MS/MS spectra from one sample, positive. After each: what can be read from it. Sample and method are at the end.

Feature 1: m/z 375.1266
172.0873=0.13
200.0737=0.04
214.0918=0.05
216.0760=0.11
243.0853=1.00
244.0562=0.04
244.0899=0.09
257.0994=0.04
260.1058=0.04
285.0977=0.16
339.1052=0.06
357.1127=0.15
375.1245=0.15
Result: Ion C17H19N4O6+, likely [M+H]+ of C17H18N4O6; structure open. Observed at 173 s.
Peak assignments: 216.0760 C11H10N3O2+ | 244.0562 C8H10N3O6+ | 285.0977 C14H13N4O3+ loss of C3H6O3 | 339.1052 C17H15N4O4+ loss of 2 H2O | 375.1245 precursor
Candidates for C17H18N4O6 [M+H]+, with the chance of each: 0.27 Cc1cc2nc3c(=O)[nH]c(=O)nc-3n(CC(O)C(O)C(=O)CO)c2cc1C | 0.06 Cc1cc2nc3c(=O)[nH]c(=O)nc-3n(CC3OC(O)C(O)C3O)c2cc1C | 0.67 not listed

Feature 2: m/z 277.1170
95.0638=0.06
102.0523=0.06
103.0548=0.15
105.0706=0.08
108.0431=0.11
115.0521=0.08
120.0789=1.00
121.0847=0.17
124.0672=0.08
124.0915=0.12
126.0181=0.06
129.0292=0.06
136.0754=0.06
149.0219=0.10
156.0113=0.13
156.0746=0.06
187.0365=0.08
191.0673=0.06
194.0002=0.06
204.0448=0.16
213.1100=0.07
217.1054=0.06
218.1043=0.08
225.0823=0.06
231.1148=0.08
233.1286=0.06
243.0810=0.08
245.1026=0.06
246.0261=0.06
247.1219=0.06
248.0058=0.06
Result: Ion formula probably C14H17N2O4+. Observed at 173 s.
Peak assignments: 103.0548 C8H7+ | 105.0706 C8H9+ | 108.0431 C6H6NO+ | 115.0521 C9H7+ | 120.0789 C8H10N+ | 126.0181 C5H4NO3+ | 129.0292 C4H5N2O3+ | 136.0754 C8H10NO+ | 149.0219 C8H5O3+ | 187.0365 C11H7O3+ loss of C3H10N2O | 191.0673 C11H11O3+ loss of C3H6N2O | 233.1286 C13H17N2O2+ loss of CO2

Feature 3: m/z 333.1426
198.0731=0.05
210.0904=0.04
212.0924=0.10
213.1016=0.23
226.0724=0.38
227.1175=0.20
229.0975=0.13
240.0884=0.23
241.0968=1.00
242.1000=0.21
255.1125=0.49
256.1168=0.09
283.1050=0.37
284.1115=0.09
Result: Ion C17H21N2O5+, likely [M+H]+ of C17H20N2O5; structure open. Observed at 221 s.
Peak assignments: 198.0731 C9H12NO4+ | 210.0904 C14H12NO+ | 212.0924 C10H14NO4+ | 213.1016 C13H13N2O+ | 227.1175 C14H15N2O+ | 229.0975 C13H13N2O2+ | 241.0968 C14H13N2O2+ loss of C3H8O3 | 255.1125 C15H15N2O2+ loss of C2H6O3 | 283.1050 C16H15N2O3+ loss of CH6O2

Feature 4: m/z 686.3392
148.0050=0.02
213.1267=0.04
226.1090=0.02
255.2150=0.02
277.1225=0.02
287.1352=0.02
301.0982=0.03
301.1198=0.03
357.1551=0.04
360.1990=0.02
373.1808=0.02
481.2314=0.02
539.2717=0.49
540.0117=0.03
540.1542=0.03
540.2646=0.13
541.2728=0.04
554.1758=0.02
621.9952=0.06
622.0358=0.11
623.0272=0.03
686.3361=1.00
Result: No annotation. Observed at 236 s.

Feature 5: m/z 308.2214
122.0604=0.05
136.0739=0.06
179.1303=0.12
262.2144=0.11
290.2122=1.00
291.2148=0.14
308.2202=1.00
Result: Ion C18H30NO3+, likely [M+H]+ of C18H29NO3; structure open. Observed at 246 s.
Peak assignments: 122.0604 C7H8NO+ | 136.0739 C8H10NO+ | 262.2144 C17H28NO+ loss of CH2O2 | 290.2122 C18H28NO2+ loss of H2O | 308.2202 precursor
Candidates for C18H29NO3 [M+H]+, with the chance of each: 0.06 1-hydroxy-12-(5-hydroxy-6-methylpyridin-2-yl)dodecan-6-one, Cc1nc(CCCCCCC(=O)CCCCCO)ccc1O | 0.04 12-(4-hydroxyanilino)dodecanoic acid, O=C(O)CCCCCCCCCCCNc1ccc(O)cc1 | 0.03 O=C(O)CC1(CN2CC3(CCCCC3)CC2=O)CCCCC1 | 0.87 not listed

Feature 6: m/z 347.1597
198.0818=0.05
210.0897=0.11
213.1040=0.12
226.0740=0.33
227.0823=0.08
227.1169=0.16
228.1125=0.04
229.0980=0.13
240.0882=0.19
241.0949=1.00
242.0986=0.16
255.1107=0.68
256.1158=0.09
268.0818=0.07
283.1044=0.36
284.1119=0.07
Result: Ion C18H23N2O5+, likely [M+H]+ of C18H22N2O5; structure open. Observed at 249 s.
Peak assignments: 210.0897 C14H12NO+ | 227.0823 C13H11N2O2+ | 227.1169 C14H15N2O+ | 229.0980 C13H13N2O2+ | 241.0949 C14H13N2O2+ | 255.1107 C15H15N2O2+ loss of C3H8O3 | 283.1044 C16H15N2O3+ loss of C2H8O2

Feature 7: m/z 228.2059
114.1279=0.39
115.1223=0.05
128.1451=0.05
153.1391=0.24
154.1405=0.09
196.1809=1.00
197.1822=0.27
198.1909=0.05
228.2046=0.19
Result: Ion C12H26N3O+, likely [M+H]+ of C12H25N3O; structure open. Observed at 252 s.
Peak assignments: 114.1279 C7H16N+ | 115.1223 C6H15N2+ | 153.1391 C9H17N2+ loss of C3H9NO | 196.1809 C11H22N3+ loss of CH4O | 228.2046 precursor
Candidates for C12H25N3O [M+H]+, with the chance of each: 0.44 CN=C(NCCOC)N1CC(C)CC(C)C1 | 0.56 not listed

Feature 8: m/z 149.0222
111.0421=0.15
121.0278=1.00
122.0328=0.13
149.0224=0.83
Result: Ion formula C8H5O3+; adduct and structure open. Observed at 295 s.
Peak assignments: 121.0278 C7H5O2+ loss of CO | 149.0224 precursor

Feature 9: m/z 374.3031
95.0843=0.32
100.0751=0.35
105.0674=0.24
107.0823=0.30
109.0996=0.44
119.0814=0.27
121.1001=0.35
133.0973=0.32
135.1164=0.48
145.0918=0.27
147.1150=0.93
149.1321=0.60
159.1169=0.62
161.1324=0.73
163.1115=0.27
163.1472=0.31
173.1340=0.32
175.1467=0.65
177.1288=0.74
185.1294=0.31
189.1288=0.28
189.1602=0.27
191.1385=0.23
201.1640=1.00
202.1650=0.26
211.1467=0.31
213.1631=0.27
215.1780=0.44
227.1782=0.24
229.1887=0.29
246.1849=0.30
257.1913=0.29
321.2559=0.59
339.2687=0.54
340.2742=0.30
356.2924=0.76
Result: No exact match. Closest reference: glycodeoxycholic acid, CC(CCC(=O)NCC(=O)O)C1CCC2C3CCC4CC(O)CCC4(C)C3CC(O)C12C ([M+H-H2O]+ 432.3108), shifted by -58.0055 (-C2H2O2). Ion formula C24H40NO2+. The scaffold is a hypothesis. Observed at 306 s.
Peak assignments: 100.0751 C5H10NO+ | 109.0996 C8H13+ | 121.1001 C9H13+ | 135.1164 C10H15+ | 147.1150 C11H15+ | 149.1321 C11H17+ | 159.1169 C12H15+ | 161.1324 C12H17+ | 175.1467 C13H19+ | 201.1640 C15H21+ | 213.1631 C16H21+ | 215.1780 C16H23+ | 227.1782 C17H23+ | 246.1849 C16H24NO+ | 257.1913 C18H25O+ | 321.2559 C24H33+ loss of 2 H2O + NH3 | 339.2687 C24H35O+ loss of H2O + NH3 | 356.2924 C24H38NO+ loss of H2O

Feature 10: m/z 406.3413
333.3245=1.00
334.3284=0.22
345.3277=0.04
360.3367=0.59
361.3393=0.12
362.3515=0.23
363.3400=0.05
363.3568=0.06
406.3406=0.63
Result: Ion C24H44N3O2+, likely [M+H]+ of C24H43N3O2; structure open. Likely class: Carboxylic acids and derivatives. Observed at 327 s.
Peak assignments: 333.3245 C22H41N2+ loss of C2H3NO2 | 345.3277 C23H41N2+ loss of CH3NO2 | 360.3367 C23H42N3+ loss of CH2O2 | 362.3515 C23H44N3+ loss of CO2 | 406.3406 precursor

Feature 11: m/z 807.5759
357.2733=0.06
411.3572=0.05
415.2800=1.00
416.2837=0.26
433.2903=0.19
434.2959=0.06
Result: Ion formula C48H80NaO8+; adduct and structure open. Observed at 337 s.

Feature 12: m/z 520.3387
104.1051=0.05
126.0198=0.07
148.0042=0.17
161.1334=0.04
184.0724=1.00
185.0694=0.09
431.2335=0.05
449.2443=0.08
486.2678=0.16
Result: Fragments are those of a lysophosphatidylcholine. Mass fits LPC 18:2, C26H50NO7P, as [M+H]+. Observed at 341 s.
Peak assignments: 104.1051 C5H14NO+ | 184.0724 C5H15NO4P+

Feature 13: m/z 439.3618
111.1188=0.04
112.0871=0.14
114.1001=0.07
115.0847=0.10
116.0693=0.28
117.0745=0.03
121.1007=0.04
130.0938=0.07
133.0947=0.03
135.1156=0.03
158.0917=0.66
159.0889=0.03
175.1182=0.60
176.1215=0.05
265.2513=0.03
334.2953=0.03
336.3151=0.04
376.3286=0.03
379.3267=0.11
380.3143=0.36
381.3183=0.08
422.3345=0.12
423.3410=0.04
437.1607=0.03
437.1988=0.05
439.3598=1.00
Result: Ion C24H47N4O3+, likely [M+H]+ of C24H46N4O3; structure open. Observed at 341 s.
Peak assignments: 112.0871 C5H10N3+ | 115.0847 C5H11N2O+ | 116.0693 C5H10NO2+ | 121.1007 C9H13+ | 135.1156 C10H15+ | 158.0917 C6H12N3O2+ | 175.1182 C6H15N4O2+ | 265.2513 C18H33O+ | 376.3286 C23H42N3O+ loss of CH5NO2 | 379.3267 C23H43N2O2+ loss of CH4N2O | 380.3143 C23H42NO3+ loss of CH5N3 | 422.3345 C24H44N3O3+ loss of NH3 | 439.3598 precursor

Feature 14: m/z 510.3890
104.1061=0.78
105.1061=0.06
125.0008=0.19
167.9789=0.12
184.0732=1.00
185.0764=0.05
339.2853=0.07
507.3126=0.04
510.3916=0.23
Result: Level 3: C26H56NO6P | [M+H]+ | LPC O-18:0 or isomer. Observed at 395 s.
Peak assignments: 104.1061 C5H14NO+ | 125.0008 C2H6O4P+ | 510.3916 precursor

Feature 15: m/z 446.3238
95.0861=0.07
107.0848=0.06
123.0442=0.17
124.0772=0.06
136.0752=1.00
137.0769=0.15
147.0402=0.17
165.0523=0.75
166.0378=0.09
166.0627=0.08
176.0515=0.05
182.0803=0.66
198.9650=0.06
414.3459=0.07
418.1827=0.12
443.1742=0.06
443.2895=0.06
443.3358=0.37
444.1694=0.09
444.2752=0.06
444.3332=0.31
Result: Ion formula C27H44NO4+; adduct and structure open. Observed at 418 s.
Peak assignments: 95.0861 C7H11+ | 107.0848 C8H11+ | 123.0442 C7H7O2+ | 136.0752 C8H10NO+ | 165.0523 C9H9O3+ | 166.0627 C12H8N+ | 182.0803 C9H12NO3+

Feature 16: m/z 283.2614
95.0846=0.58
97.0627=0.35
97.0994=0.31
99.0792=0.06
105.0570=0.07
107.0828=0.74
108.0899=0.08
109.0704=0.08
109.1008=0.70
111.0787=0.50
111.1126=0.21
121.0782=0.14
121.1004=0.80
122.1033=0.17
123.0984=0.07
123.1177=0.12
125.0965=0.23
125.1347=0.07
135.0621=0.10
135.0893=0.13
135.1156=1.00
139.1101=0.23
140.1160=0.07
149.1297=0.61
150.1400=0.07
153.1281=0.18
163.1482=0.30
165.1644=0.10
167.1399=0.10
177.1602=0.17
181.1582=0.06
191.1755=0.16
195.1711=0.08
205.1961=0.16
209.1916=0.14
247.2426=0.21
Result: Ion C18H35O2+, likely [M+H]+ of C18H34O2; structure open. Observed at 456 s.
Peak assignments: 95.0846 C7H11+ | 97.0627 C6H9O+ | 97.0994 C7H13+ | 99.0792 C6H11O+ | 109.1008 C8H13+ | 111.0787 C7H11O+ | 121.1004 C9H13+ | 123.1177 C9H15+ | 125.0965 C8H13O+ | 135.1156 C10H15+ | 139.1101 C9H15O+ | 153.1281 C10H17O+ | 165.1644 C12H21+ | 181.1582 C12H21O+ | 205.1961 C15H25+ loss of C3H10O2 | 247.2426 C18H31+ loss of 2 H2O

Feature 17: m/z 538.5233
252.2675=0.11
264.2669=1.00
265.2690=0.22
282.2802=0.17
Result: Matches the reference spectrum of Cer 18:1;O2/16:0: C34H67NO3, ion [M+H]+. Double-bond positions are not determined. Observed at 563 s.
Peak assignments: 252.2675 C17H34N+ | 264.2669 C18H34N+ | 282.2802 C18H36NO+

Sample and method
Source given for the study: animalia
Acquired on: maXis
Preparation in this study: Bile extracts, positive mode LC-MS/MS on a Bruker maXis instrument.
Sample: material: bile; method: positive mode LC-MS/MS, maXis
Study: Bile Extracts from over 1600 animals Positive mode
